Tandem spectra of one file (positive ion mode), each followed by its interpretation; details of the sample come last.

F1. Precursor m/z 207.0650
84.956: 28; 91.054: 58 (C7H7+ (loss of C4H4O4)); 117.036: 22; 119.047: 180; 120.051: 41
132.020: 24; 143.999: 25; 144.081: 29; 147.007: 23; 147.044: 390 (C9H7O2+ (loss of C2H4O2))
149.024: 89 (C8H5O3+ (loss of C3H6O)); 149.057: 18; 151.073: 30; 157.036: 22; 160.016: 17
162.034: 68; 164.049: 26; 174.032: 42; 175.038: 833 (C10H7O3+ (loss of CH4O)); 176.043: 53
178.025: 26; 179.070: 94 (C10H11O3+ (loss of CO)); 184.969: 31; 204.052: 20; 207.065: 1000 (C11H11O4+ precursor)
ID: Ion formula C11H11O4+; adduct and structure open. Class: Cinnamic acids and derivatives. It comes off at 2.8 min.

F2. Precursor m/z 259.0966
112.047: 11; 116.987: 13; 151.103: 12; 161.059: 22 (C10H9O2+ (loss of C5H6O2)); 168.922: 14
177.053: 76 (C10H9O3+ (loss of C5H6O)); 188.067: 17; 189.054: 16 (C11H9O3+ (loss of C4H6O)); 201.010: 11; 201.055: 35 (C12H9O3+ (loss of C3H6O))
201.092: 12 (C13H13O2+ (loss of C2H2O2)); 202.014: 13; 202.061: 19; 203.029: 34; 205.051: 56 (C11H9O4+ (loss of C4H6))
206.050: 15; 215.095: 13; 216.109: 16; 216.934: 16; 217.050: 56 (C12H9O4+ (loss of C3H6))
217.083: 17; 219.015: 14; 221.035: 12; 227.071: 91 (C14H11O3+ (loss of CH4O)); 228.072: 17
229.050: 201 (C13H9O4+ (loss of C2H6)); 229.087: 21 (C14H13O3+ (loss of CH2O)); 230.055: 12; 231.067: 53; 232.040: 13
241.055: 24; 241.089: 18; 243.104: 16; 244.073: 29; 257.093: 11
259.096: 1000
ID: Likely formula C15H14O4 ([M+H]+, ion C15H15O4+). It comes off at 2.8 min.
Structure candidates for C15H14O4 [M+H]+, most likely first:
  Xanthoxyletin, COc1c2c(cc3oc(=O)ccc13)OC(C)(C)C=C2 24%
  5-Methoxyseselin, COc1cc2c(c3oc(=O)ccc13)C=CC(C)(C)O2 7%
  something else 69%

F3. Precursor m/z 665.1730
271.061: 1000 (C15H11O5+); 272.064: 103; 273.075: 105 (C15H13O5+); 519.114: 26; 665.171: 290 (C30H33O17+ precursor)
ID: Ion formula C30H33O17+; adduct and structure open. It comes off at 3.0 min.

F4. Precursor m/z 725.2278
85.029: 88 (C4H5O2+); 103.037: 68; 109.027: 41; 111.044: 69 (C6H7O2+); 127.038: 351 (C6H7O3+)
129.054: 100 (C6H9O3+); 145.049: 254 (C6H9O4+); 147.047: 41; 147.064: 80 (C6H11O4+); 153.017: 253 (C7H5O4+)
163.059: 125 (C6H11O5+); 171.028: 81 (C7H7O5+); 187.058: 36; 195.028: 104 (C9H7O5+); 237.073: 65
253.071: 34; 255.085: 85 (C12H15O6+); 261.039: 39 (C13H9O6+); 271.083: 97 (C12H15O7+); 273.075: 1000 (C15H13O5+)
274.076: 157; 289.090: 108 (C12H17O8+); 291.107: 42; 307.103: 142 (C12H19O9+); 309.116: 40
315.087: 108 (C17H15O6+); 339.082: 43; 357.100: 38; 381.098: 56 (C21H17O7+); 399.128: 42 (C18H23O10+)
417.134: 74; 419.137: 33; 435.151: 64; 561.158: 102 (C27H29O13+ (loss of C6H12O5)); 579.166: 154
580.175: 34
ID: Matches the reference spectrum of Melitidin. Formula C33H40O18, ion [M+H]+, structure CC1OC(OC2C(Oc3cc(O)c4c(c3)OC(c3ccc(O)cc3)CC4=O)OC(COC(=O)CC(C)(O)CC(=O)O)C(O)C2O)C(O)C(O)C1O. Stereochemistry is not determined. It comes off at 3.1 min.

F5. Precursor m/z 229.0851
107.095: 8; 115.055: 10 (C9H7+ (loss of C5H6O3)); 126.931: 8; 128.066: 7; 131.048: 13 (C9H7O+ (loss of C5H6O2))
145.064: 14 (C10H9O+ (loss of C4H4O2)); 145.100: 8 (C11H13+ (loss of C3O3)); 147.042: 18; 151.993: 9; 152.051: 7
155.086: 13 (C12H11+ (loss of C2H2O3)); 157.058: 13; 158.072: 15; 159.046: 36; 163.946: 7
168.096: 7; 169.070: 15; 171.045: 7 (C11H7O2+ (loss of C3H6O)); 172.050: 7; 173.093: 7
175.038: 158 (C10H7O3+ (loss of C4H6)); 178.986: 7; 181.944: 8; 185.055: 26; 187.039: 52 (C11H7O3+ (loss of C3H6))
187.075: 22 (C12H11O2+ (loss of C2H2O)); 189.053: 19 (C11H9O3+ (loss of C3H4)); 200.091: 10; 201.051: 7; 211.000: 7
211.077: 17 (C14H11O2+ (loss of H2O)); 213.053: 39 (C13H9O3+ (loss of CH4)); 214.063: 61; 219.012: 11; 227.060: 7
229.086: 1000 (C14H13O3+ precursor)
ID: Ion formula C14H13O3+; adduct and structure open. It comes off at 3.2 min.

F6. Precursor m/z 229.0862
117.073: 7; 128.053: 6; 130.079: 6; 131.049: 25 (C9H7O+ (loss of C5H6O2)); 143.048: 9 (C10H7O+ (loss of C4H6O2))
147.046: 12; 152.061: 8; 157.989: 5; 159.043: 28 (C10H7O2+ (loss of C4H6O)); 159.082: 9
163.044: 8; 165.038: 6; 169.066: 10 (C12H9O+ (loss of C2H4O2)); 173.016: 6; 173.062: 10
175.039: 163 (C10H7O3+ (loss of C4H6)); 176.042: 29; 179.063: 6; 183.072: 12; 185.051: 7
185.127: 6; 186.065: 12; 187.040: 50 (C11H7O3+ (loss of C3H6)); 187.072: 18; 188.039: 7
189.052: 14; 194.056: 6; 197.061: 13 (C13H9O2+ (loss of CH4O)); 200.037: 10; 201.053: 16 (C12H9O3+ (loss of C2H4))
211.073: 12; 212.081: 8; 213.031: 8; 213.056: 52 (C13H9O3+ (loss of CH4)); 214.061: 55
229.086: 1000 (C14H13O3+ precursor)
ID: Ion formula C14H13O3+; adduct and structure open. Class: Coumarins and derivatives. It comes off at 3.2 min.

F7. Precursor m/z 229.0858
128.060: 12; 129.071: 13 (C10H9+ (loss of C4H4O3)); 131.048: 24 (C9H7O+ (loss of C5H6O2)); 131.086: 6; 144.059: 7
145.063: 6; 147.049: 12; 155.081: 11; 159.041: 23; 160.081: 10
163.039: 13 (C9H7O3+ (loss of C5H6)); 167.084: 8 (C13H11+ (loss of CH2O3)); 171.042: 6; 173.059: 16 (C11H9O2+ (loss of C3H4O)); 174.985: 7
175.039: 168 (C10H7O3+ (loss of C4H6)); 176.041: 18; 185.045: 8; 185.097: 6; 185.130: 7
186.066: 13; 187.039: 57 (C11H7O3+ (loss of C3H6)); 187.079: 12; 187.961: 6; 189.049: 10
199.039: 6; 200.045: 9; 201.053: 37 (C12H9O3+ (loss of C2H4)); 202.091: 7; 209.085: 6
211.049: 7; 211.079: 13; 213.053: 49 (C13H9O3+ (loss of CH4)); 214.065: 59; 215.064: 20
229.086: 1000 (C14H13O3+ precursor)
ID: Likely formula C14H12O3 ([M+H]+, ion C14H13O3+). It comes off at 3.2 min.
Structure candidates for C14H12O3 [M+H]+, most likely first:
  Seselin, CC1(C)C=Cc2c(ccc3ccc(=O)oc23)O1 19%
  Xanthyletin, CC1(C)C=Cc2cc3ccc(=O)oc3cc2O1 11%
  something else 70%

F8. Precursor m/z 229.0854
131.048: 21 (C9H7O+ (loss of C5H6O2)); 145.064: 17 (C10H9O+ (loss of C4H4O2)); 145.102: 7 (C11H13+ (loss of C3O3)); 147.043: 18 (C9H7O2+ (loss of C5H6O)); 155.084: 6 (C12H11+ (loss of C2H2O3))
159.045: 30 (C10H7O2+ (loss of C4H6O)); 169.065: 6 (C12H9O+ (loss of C2H4O2)); 171.043: 6 (C11H7O2+ (loss of C3H6O)); 175.040: 131 (C10H7O3+ (loss of C4H6)); 176.045: 13
177.003: 5; 183.080: 12 (C13H11O+ (loss of CH2O2)); 185.058: 10 (C12H9O2+ (loss of C2H4O)); 186.071: 17; 186.999: 6
187.038: 46 (C11H7O3+ (loss of C3H6)); 188.041: 6; 189.052: 12; 197.061: 9 (C13H9O2+ (loss of CH4O)); 201.051: 15
201.092: 12 (C13H13O2+ (loss of CO)); 211.082: 13; 213.052: 47 (C13H9O3+ (loss of CH4)); 214.061: 59; 226.027: 6
229.086: 1000 (C14H13O3+ precursor)
ID: Likely formula C14H12O3 ([M+H]+, ion C14H13O3+). It comes off at 3.8 min.
Structure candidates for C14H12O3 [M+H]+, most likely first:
  Seselin, CC1(C)C=Cc2c(ccc3ccc(=O)oc23)O1 19%
  Xanthyletin, CC1(C)C=Cc2cc3ccc(=O)oc3cc2O1 11%
  something else 70%

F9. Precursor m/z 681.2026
85.029: 50 (C4H5O2+); 105.018: 63 (C3H5O4+); 111.045: 35; 127.039: 36; 129.054: 53 (C6H9O3+)
145.048: 46 (C6H9O4+); 147.064: 47 (C6H11O4+); 153.018: 188 (C7H5O4+); 161.056: 51; 171.028: 34
173.045: 20; 189.038: 38; 213.041: 40; 213.074: 20; 231.050: 57 (C9H11O7+)
237.077: 41 (C12H13O5+); 249.060: 67 (C9H13O8+); 255.088: 36; 285.076: 114 (C16H13O5+); 286.082: 21
287.026: 20; 287.092: 1000 (C16H15O5+); 288.093: 150; 289.097: 31; 315.108: 31
329.098: 34; 359.099: 36; 377.109: 64 (C15H21O11+); 395.113: 22; 433.149: 21
517.138: 28; 535.146: 164 (C25H27O13+ (loss of C6H10O4)); 536.150: 67; 547.131: 27; 679.189: 82
681.206: 74 (C31H37O17+ precursor)
ID: Likely formula C31H36O17 ([M+H]+, ion C31H37O17+). Class: Flavonoids. It comes off at 3.9 min.
Structure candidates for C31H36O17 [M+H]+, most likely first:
  COc1ccc(C2CC(=O)c3c(O)cc(OC4OC(COC(=O)CC(=O)O)C(O)C(O)C4OC4OC(C)C(O)C(O)C4O)cc3O2)cc1 (in silico) 14%
  something else 86%

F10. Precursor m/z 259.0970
95.052: 8; 107.085: 9 (C8H11+ (loss of C7H4O4)); 115.053: 9 (C9H7+ (loss of C6H8O4)); 144.049: 10; 168.054: 10
168.840: 8; 171.079: 17 (C12H11O+ (loss of C3H4O3)); 173.060: 12 (C11H9O2+ (loss of C4H6O2)); 174.031: 9; 176.050: 10
201.050: 24; 202.031: 12; 203.035: 35 (C11H7O4+ (loss of C4H8)); 205.051: 41 (C11H9O4+ (loss of C4H6)); 213.055: 25 (C13H9O3+ (loss of C2H6O))
213.091: 11 (C14H13O2+ (loss of CH2O2)); 214.066: 12; 215.035: 11 (C12H7O4+ (loss of C3H8)); 215.069: 9 (C13H11O3+ (loss of C2H4O)); 217.050: 56 (C12H9O4+ (loss of C3H6))
218.050: 19; 227.072: 81 (C14H11O3+ (loss of CH4O)); 228.075: 23; 229.051: 156 (C13H9O4+ (loss of C2H6)); 229.083: 14
230.053: 11; 231.060: 13; 234.933: 9; 235.932: 9; 236.971: 12
239.018: 10; 241.077: 10; 243.064: 16 (C14H11O4+ (loss of CH4)); 244.073: 47; 252.952: 44
259.097: 1000 (C15H15O4+ precursor)
ID: Ion formula C15H15O4+; adduct and structure open. It comes off at 3.9 min.

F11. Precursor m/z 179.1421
82.072: 51; 84.958: 39; 93.069: 32 (C7H9+ (loss of C5H10O)); 97.065: 37 (C6H9O+ (loss of C6H10)); 105.045: 34
105.072: 22; 107.085: 56 (C8H11+ (loss of C4H8O)); 108.088: 48; 119.086: 63 (C9H11+ (loss of C3H8O)); 121.103: 90
133.101: 119 (C10H13+ (loss of C2H6O)); 135.116: 31 (C10H15+ (loss of C2H4O)); 136.091: 24; 145.033: 55; 150.015: 27
151.149: 31 (C11H19+ (loss of CO)); 161.133: 378 (C12H17+ (loss of H2O)); 162.127: 37; 175.965: 49; 179.143: 1000 (C12H19O+ precursor)
ID: Ion formula C12H19O+; adduct and structure open. It comes off at 4.3 min.
Structure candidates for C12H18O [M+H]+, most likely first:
  13-oxabicyclo[10.1.0]trideca-4,8-diene, C1=CCCC2OC2CCC=CCC1 9%
  13-oxabicyclo[10.1.0]trideca-2,4-diene, C1=CCCCCCCC2OC2C=C1 7%
  Bicyclo[4.3.0]nonan-2-one, 8-isopropylidene-, CC(C)=C1CC2CCCC(=O)C2C1 7%
  something else 77%

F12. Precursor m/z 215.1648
81.069: 252 (C6H9+ (loss of C6H14O3)); 83.048: 51 (C5H7O+ (loss of C7H16O2)); 83.086: 120 (C6H11+ (loss of C6H12O3)); 86.069: 51; 91.053: 71 (C7H7+ (loss of C5H16O3))
93.070: 65 (C7H9+ (loss of C5H14O3)); 95.085: 205 (C7H11+ (loss of C5H12O3)); 97.065: 150 (C6H9O+ (loss of C6H14O2)); 97.101: 150 (C7H13+ (loss of C5H10O3)); 98.069: 55
99.080: 106 (C6H11O+ (loss of C6H12O2)); 109.101: 94 (C8H13+ (loss of C4H10O3)); 115.080: 59; 119.084: 104 (C9H11+ (loss of C3H12O3)); 121.097: 55
123.083: 116; 127.075: 61 (C7H11O2+ (loss of C5H12O)); 133.037: 51; 133.097: 106; 134.102: 53
135.112: 154; 137.131: 156 (C10H17+ (loss of C2H6O3)); 149.136: 67; 161.035: 122; 161.131: 714 (C12H17+ (loss of 3 H2O))
162.130: 85; 170.040: 102; 179.142: 1000 (C12H19O+ (loss of 2 H2O)); 180.120: 73; 180.141: 100
183.041: 57; 193.058: 83; 197.155: 634 (C12H21O2+ (loss of H2O)); 197.995: 67; 198.159: 114
215.162: 270 (C12H23O3+ precursor)
ID: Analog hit: 3-hydroxylauric acid | CCCCCCCCCC(O)CC(=O)O | [M+H]+ | delta -2.0157 | -H2. (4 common, 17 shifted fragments) Formula C12H22O3, [M+H]+. The scaffold is a hypothesis. It comes off at 4.3 min.

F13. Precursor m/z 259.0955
120.842: 23; 169.076: 12; 171.081: 26 (C12H11O+ (loss of C3H4O3)); 179.039: 16; 185.064: 24
189.056: 29; 193.053: 16; 197.058: 12; 198.916: 15; 199.033: 12
201.056: 82 (C12H9O3+ (loss of C3H6O)); 203.073: 19; 205.050: 109 (C11H9O4+ (loss of C4H6)); 206.051: 15; 210.937: 14
213.053: 38 (C13H9O3+ (loss of C2H6O)); 215.070: 23 (C13H11O3+ (loss of C2H4O)); 217.051: 62 (C12H9O4+ (loss of C3H6)); 217.088: 18; 218.927: 15
227.046: 18; 227.068: 89 (C14H11O3+ (loss of CH4O)); 228.079: 15; 228.793: 12; 229.050: 344 (C13H9O4+ (loss of C2H6))
230.058: 71; 230.925: 17; 231.065: 23 (C13H11O4+ (loss of C2H4)); 234.944: 18; 240.963: 14
241.083: 32; 243.063: 23 (C14H11O4+ (loss of CH4)); 244.073: 48; 252.949: 40; 254.952: 16
259.097: 1000 (C15H15O4+ precursor)
ID: Ion formula C15H15O4+; adduct and structure open. It comes off at 4.5 min.

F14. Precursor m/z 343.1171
135.044: 9 (C8H7O2+); 135.119: 7; 148.996: 7; 153.019: 24 (C7H5O4+ (loss of C12H14O2)); 163.074: 14
181.014: 44 (C8H5O5+ (loss of C11H14O)); 229.107: 8; 236.123: 8; 248.938: 9; 257.076: 14
269.247: 7; 278.120: 7; 281.182: 7; 284.066: 13; 285.077: 52 (C16H13O5+ (loss of C3H6O))
286.080: 11; 291.902: 7; 299.096: 11; 300.080: 11; 312.908: 7
313.071: 342 (C17H13O6+ (loss of C2H6)); 314.072: 54; 324.181: 7; 327.083: 8; 328.092: 27
329.062: 10; 329.093: 7; 343.118: 1000 (C19H19O6+ precursor)
ID: Level 3: C19H18O6 | [M+H]+ | 6-Demethoxytangeretin or isomer | COc1ccc(-c2cc(=O)c3c(OC)cc(OC)c(OC)c3o2)cc1. It comes off at 4.9 min.

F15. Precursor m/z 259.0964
128.060: 10; 167.102: 9; 185.061: 16 (C12H9O2+ (loss of C3H6O2)); 189.055: 46 (C11H9O3+ (loss of C4H6O)); 190.062: 20
191.035: 11 (C10H7O4+ (loss of C5H8)); 194.915: 14; 199.075: 14 (C13H11O2+ (loss of C2H4O2)); 201.058: 19; 202.064: 13
203.032: 10; 203.077: 9; 205.053: 53; 214.263: 9; 216.084: 12
216.913: 10; 217.051: 42 (C12H9O4+ (loss of C3H6)); 217.092: 27; 219.045: 11; 226.063: 28
227.070: 122 (C14H11O3+ (loss of CH4O)); 229.051: 133 (C13H9O4+ (loss of C2H6)); 229.091: 31; 230.051: 16; 230.101: 10
234.948: 25; 235.948: 10; 240.773: 10; 241.087: 16 (C15H13O3+ (loss of H2O)); 243.068: 30
243.093: 22; 244.076: 46; 248.941: 13; 252.951: 73; 253.951: 15
259.097: 1000 (C15H15O4+ precursor)
ID: Ion formula C15H15O4+; adduct and structure open. It comes off at 5.0 min.
Structure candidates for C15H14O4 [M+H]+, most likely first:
  Alloxanthoxyletin, COc1cc2oc(=O)ccc2c2c1C=CC(C)(C)O2 7%
  5-Methoxyseselin, COc1cc2c(c3oc(=O)ccc13)C=CC(C)(C)O2 5%
  Luvangetin, COc1c2c(cc3ccc(=O)oc13)C=CC(C)(C)O2 5%
  something else 83%

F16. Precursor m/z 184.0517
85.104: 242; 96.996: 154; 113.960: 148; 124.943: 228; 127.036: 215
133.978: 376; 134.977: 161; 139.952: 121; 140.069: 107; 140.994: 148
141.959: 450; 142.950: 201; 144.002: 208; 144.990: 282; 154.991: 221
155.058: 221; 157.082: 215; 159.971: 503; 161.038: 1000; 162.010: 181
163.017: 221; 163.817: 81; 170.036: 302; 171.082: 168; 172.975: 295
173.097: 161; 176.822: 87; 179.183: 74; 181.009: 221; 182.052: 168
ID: Unassigned. It comes off at 5.3 min.

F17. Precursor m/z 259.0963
84.960: 10; 131.054: 11; 145.008: 8; 146.035: 9; 151.041: 9
159.023: 9; 161.060: 36 (C10H9O2+ (loss of C5H6O2)); 171.080: 12 (C12H11O+ (loss of C3H4O3)); 189.055: 51 (C11H9O3+ (loss of C4H6O)); 197.026: 9
198.066: 15; 201.054: 48 (C12H9O3+ (loss of C3H6O)); 202.887: 13; 203.032: 11; 203.073: 12
205.049: 53 (C11H9O4+ (loss of C4H6)); 211.034: 10; 212.924: 13; 213.056: 19 (C13H9O3+ (loss of C2H6O)); 214.065: 17
215.035: 9 (C12H7O4+ (loss of C3H8)); 216.925: 9; 217.048: 27 (C12H9O4+ (loss of C3H6)); 219.931: 11; 227.069: 53 (C14H11O3+ (loss of CH4O))
228.074: 25; 229.049: 165 (C13H9O4+ (loss of C2H6)); 229.081: 17; 230.058: 27; 234.945: 15
236.924: 9; 241.085: 9 (C15H13O3+ (loss of H2O)); 243.100: 11; 244.074: 34; 252.952: 20
259.097: 1000 (C15H15O4+ precursor)
ID: Likely formula C15H14O4 ([M+H]+, ion C15H15O4+). It comes off at 5.6 min.
Structure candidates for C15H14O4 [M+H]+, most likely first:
  Xanthoxyletin, COc1c2c(cc3oc(=O)ccc13)OC(C)(C)C=C2 24%
  5-Methoxyseselin, COc1cc2c(c3oc(=O)ccc13)C=CC(C)(C)O2 7%
  something else 69%

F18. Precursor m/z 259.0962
127.971: 11; 171.050: 11; 171.079: 15 (C12H11O+ (loss of C3H4O3)); 173.066: 16; 185.060: 9 (C12H9O2+ (loss of C3H6O2))
189.053: 50 (C11H9O3+ (loss of C4H6O)); 198.927: 16; 201.053: 27 (C12H9O3+ (loss of C3H6O)); 202.027: 13; 203.034: 20 (C11H7O4+ (loss of C4H8))
204.962: 9; 205.050: 44 (C11H9O4+ (loss of C4H6)); 205.085: 12 (C12H13O3+ (loss of C3H2O)); 213.057: 20; 216.041: 10
216.931: 13; 217.052: 34; 217.085: 18 (C13H13O3+ (loss of C2H2O)); 219.927: 10; 225.059: 15
226.061: 9; 227.069: 118 (C14H11O3+ (loss of CH4O)); 229.018: 14; 229.049: 170 (C13H9O4+ (loss of C2H6)); 229.086: 19 (C14H13O3+ (loss of CH2O))
230.059: 17; 230.084: 10; 234.949: 23; 237.964: 9; 241.084: 25 (C15H13O3+ (loss of H2O))
243.069: 24; 243.097: 13; 244.074: 21; 252.953: 44; 254.959: 12
259.097: 1000 (C15H15O4+ precursor)
ID: Ion formula C15H15O4+; adduct and structure open. It comes off at 5.6 min.

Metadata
Source: Citrus sinensis
Instrument: maXis 4G
Study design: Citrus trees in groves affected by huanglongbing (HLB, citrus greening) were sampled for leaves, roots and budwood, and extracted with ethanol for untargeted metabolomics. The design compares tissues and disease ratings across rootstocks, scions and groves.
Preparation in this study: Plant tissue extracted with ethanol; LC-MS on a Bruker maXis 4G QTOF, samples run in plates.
Sample metadata: health: Survivor; hlb disease rating: 2.5; material: Leaf; strain: Ruby Red; genotype: rootstock: 897 (Cleo x Flying Dragon Trifoliate)
Study: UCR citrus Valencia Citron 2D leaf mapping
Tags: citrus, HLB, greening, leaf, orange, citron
